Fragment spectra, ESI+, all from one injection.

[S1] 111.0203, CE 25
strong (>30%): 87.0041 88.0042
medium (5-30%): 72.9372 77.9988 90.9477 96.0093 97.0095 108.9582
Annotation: No annotation. Retention 12.5 min.

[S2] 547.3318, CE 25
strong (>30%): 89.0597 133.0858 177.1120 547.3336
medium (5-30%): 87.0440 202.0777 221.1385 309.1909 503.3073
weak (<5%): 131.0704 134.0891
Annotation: Ion formula C24H51O13+; adduct and structure open. Retention 12.6 min.

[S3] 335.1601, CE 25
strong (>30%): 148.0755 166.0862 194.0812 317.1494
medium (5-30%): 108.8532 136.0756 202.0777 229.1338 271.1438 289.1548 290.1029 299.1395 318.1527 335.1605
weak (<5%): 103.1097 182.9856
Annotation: Ion formula C17H23N2O5+; adduct and structure open. Retention 12.6 min.

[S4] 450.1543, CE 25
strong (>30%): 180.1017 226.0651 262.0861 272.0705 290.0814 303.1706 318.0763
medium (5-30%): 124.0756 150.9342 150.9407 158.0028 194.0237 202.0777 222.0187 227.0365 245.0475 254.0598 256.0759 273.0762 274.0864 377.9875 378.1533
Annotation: Unassigned. Retention 12.7 min.

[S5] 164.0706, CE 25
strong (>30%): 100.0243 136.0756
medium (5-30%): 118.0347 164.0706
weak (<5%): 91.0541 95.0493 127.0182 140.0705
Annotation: Ion formula C9H10NO2+; adduct and structure open. Retention 12.8 min.

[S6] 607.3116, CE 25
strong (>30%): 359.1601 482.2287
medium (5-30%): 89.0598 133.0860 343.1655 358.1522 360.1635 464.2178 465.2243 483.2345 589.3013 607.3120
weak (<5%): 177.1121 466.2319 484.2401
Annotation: C33H43N4O7+; most likely C33H42N4O7 as [M+H]+. No structure assigned. Retention 12.8 min.

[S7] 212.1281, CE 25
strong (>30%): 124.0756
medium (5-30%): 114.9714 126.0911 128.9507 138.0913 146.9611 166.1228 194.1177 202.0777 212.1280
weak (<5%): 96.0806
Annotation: Ion formula C11H18NO3+; adduct and structure open. Retention 12.8 min.

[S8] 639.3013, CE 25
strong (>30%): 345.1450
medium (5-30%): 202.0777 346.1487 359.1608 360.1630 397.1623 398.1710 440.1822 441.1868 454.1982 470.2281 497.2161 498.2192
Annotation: No annotation. Retention 12.9 min.

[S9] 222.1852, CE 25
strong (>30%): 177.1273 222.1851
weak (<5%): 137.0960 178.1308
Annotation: Ion formula C14H24NO+; adduct and structure open. Retention 13.0 min.

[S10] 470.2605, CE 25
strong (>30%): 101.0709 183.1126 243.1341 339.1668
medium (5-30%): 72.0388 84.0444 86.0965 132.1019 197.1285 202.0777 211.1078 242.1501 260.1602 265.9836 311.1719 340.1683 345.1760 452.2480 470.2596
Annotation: C21H36N5O7+; most likely C21H35N5O7 as [M+H]+. No structure assigned. Class: Polypeptides. Retention 13.0 min.
Possible structures for C21H35N5O7 [M+H]+ (probability): 12% CC(C)CC(NC(=O)C(CCC(N)=O)NC(=O)C(NC(=O)C1CCC(=O)N1)C(C)C)C(=O)O (in silico); 7% CCC(C)C(NC(=O)C(CCC(N)=O)NC(=O)C(NC(=O)C1CCC(=O)N1)C(C)C)C(=O)O (in silico); 81% not listed

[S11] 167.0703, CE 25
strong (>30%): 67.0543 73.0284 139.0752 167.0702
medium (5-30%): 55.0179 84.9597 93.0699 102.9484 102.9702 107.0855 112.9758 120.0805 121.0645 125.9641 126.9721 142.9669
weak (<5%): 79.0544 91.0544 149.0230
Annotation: The ion is best explained as C9H11O3+. Retention 13.1 min.

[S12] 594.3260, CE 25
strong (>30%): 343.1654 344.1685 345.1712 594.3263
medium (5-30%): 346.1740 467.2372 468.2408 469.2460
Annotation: No annotation. Retention 13.1 min.

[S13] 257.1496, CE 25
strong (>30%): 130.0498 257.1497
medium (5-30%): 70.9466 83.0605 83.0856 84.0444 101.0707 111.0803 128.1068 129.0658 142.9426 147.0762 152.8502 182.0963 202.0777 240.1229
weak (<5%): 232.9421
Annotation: C12H21N2O4+; most likely C12H20N2O4 as [M+H]+. No structure assigned. Retention 13.2 min.
Possible structures for C12H20N2O4 [M+H]+ (probability): 17% N(2)-[(2E)-3-methylhex-2-enoyl]-glutamine, CCCC(C)=CC(=O)NC(CCC(N)=O)C(=O)O; 6% 5-amino-2-(hept-2-enoylamino)-5-oxopentanoic acid, CCCCC=CC(=O)NC(CCC(N)=O)C(=O)O (in silico); 77% not listed

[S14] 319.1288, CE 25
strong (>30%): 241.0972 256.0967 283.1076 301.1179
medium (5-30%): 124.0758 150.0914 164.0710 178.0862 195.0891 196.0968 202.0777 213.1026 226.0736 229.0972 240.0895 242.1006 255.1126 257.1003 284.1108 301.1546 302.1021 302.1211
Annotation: C16H19N2O5+; most likely C16H18N2O5 as [M+H]+. No structure assigned. Retention 13.2 min.
Possible structures for C16H18N2O5 [M+H]+ (probability): 19% C=CC1=C(C)C(=O)NC1(O)C=C1NC(=O)C(CCC(=O)O)=C1C; 8% C=CC1=C(C)C(=O)NC1=CC1(O)NC(=O)C(CCC(=O)O)=C1C; 6% C=CC1=C(C)C(O)(C=C2NC(=O)C(CCC(=O)O)=C2C)NC1=O; 67% not listed

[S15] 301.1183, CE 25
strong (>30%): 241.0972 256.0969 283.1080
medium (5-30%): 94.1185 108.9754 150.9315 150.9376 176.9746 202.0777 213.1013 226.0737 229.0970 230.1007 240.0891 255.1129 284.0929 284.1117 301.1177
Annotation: Ion formula C16H17N2O4+; adduct and structure open. Possibly an in-source product of S14. Retention 13.2 min.

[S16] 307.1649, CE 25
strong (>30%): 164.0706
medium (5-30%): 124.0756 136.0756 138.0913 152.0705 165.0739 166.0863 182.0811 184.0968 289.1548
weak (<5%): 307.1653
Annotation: Ion formula C16H23N2O4+; adduct and structure open. Retention 13.3 min.

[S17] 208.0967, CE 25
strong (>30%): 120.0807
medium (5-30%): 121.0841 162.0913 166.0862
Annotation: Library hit: N-acetylphenylalanine; C11H13NO3; [M+H]+; CC(=O)NC(Cc1ccccc1)C(=O)O. Retention 13.4 min.

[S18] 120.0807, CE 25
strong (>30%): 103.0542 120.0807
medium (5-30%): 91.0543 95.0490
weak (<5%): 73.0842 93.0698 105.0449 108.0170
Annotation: Ion formula C8H10N+; adduct and structure open. Co-elutes with S17, which gives this ion as a fragment: possibly formed in the source. Retention 13.4 min.

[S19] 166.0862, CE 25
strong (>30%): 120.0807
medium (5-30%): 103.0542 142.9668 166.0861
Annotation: Ion formula C9H12NO2+; adduct and structure open. May be an in-source fragment. Co-elutes with S17, which gives this ion as a fragment: possibly formed in the source. Retention 13.4 min.

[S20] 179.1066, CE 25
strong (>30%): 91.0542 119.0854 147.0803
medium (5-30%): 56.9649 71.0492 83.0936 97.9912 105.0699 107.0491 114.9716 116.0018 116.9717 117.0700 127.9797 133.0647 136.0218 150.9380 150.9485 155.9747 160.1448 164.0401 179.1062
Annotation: Ion formula C11H15O2+; adduct and structure open. Retention 13.4 min.

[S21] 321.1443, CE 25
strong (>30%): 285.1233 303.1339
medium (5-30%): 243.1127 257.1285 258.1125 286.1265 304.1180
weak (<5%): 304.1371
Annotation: C16H21N2O5+; most likely C16H20N2O5 as [M+H]+. No structure assigned. Retention 13.4 min.

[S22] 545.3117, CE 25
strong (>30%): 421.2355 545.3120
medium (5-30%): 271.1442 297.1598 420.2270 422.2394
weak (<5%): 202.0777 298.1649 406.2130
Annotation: Not annotated. Retention 13.5 min.

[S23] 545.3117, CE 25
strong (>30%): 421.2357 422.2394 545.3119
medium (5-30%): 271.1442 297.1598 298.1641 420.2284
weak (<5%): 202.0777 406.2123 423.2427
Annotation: Not annotated. Retention 13.5 min.

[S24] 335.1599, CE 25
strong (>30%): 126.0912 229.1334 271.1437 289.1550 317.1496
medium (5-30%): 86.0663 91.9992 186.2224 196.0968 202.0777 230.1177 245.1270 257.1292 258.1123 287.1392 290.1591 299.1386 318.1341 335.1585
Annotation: C17H23N2O5+; most likely C17H22N2O5 as [M+H]+. No structure assigned. Retention 13.5 min.

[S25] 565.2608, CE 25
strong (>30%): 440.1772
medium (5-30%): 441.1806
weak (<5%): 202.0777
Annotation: Unknown. Retention 13.5 min.

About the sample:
Source: Homo sapiens
Instrument: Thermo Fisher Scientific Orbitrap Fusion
Material: infant stool
Extract: methanol
Clinical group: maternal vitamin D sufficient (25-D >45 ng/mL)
Sample metadata: sample source: Infant Stool MS Ionization; vitamin d status: High
Dataset: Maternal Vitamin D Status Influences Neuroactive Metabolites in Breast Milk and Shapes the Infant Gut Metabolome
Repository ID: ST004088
